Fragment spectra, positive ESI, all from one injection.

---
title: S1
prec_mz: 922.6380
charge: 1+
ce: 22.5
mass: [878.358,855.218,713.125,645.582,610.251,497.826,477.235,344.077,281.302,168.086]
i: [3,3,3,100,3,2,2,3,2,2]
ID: Fragments are those of a phosphatidylinositol. Mass fits PI 39:2, C48H89O13P, as [M+NH4]+. Elutes at 9.3 min.
Fragment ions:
645.582 C42H77O4+

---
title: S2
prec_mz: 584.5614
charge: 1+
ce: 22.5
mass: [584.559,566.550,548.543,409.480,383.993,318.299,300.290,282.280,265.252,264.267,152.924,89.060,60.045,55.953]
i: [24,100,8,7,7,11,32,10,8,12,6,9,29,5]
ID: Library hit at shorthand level: Cer 36:0;O3 | C36H73NO4 | [M+H]+. Class: ceramide. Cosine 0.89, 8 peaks. Elutes at 9.3 min.
Fragment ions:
60.045 C2H6NO+
264.267 C18H34N+
265.252 C18H33O+
282.280 C18H36NO+
300.290 C18H38NO2+
318.299 C18H40NO3+
548.543 C36H70NO2+ (2 H2O lost)
566.550 C36H72NO3+ (H2O lost)
584.559 precursor

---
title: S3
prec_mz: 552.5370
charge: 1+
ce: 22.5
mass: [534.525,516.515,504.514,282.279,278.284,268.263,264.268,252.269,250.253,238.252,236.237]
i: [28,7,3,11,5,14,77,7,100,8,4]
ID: Fragments are those of a ceramide. Mass fits Cer 35:1;O2, C35H69NO3, as [M+H]+. Elutes at 9.3 min.
Fragment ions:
238.252 C16H32N+
250.253 C17H32N+
252.269 C17H34N+
264.268 C18H34N+
268.263 C17H34NO+
278.284 C19H36N+
282.279 C18H36NO+
516.515 C35H66NO+ (2 H2O lost)
534.525 C35H68NO2+ (H2O lost)

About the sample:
Species: Homo sapiens
Mass spectrometer: Thermo Q Exactive Orbitrap
Material: HepG2 cells
Method: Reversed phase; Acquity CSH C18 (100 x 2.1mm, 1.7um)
Strain: HepG2
Time: 24 h
Treatment: desaturase inhibitor
Sample metadata: variable: SDC_i
Data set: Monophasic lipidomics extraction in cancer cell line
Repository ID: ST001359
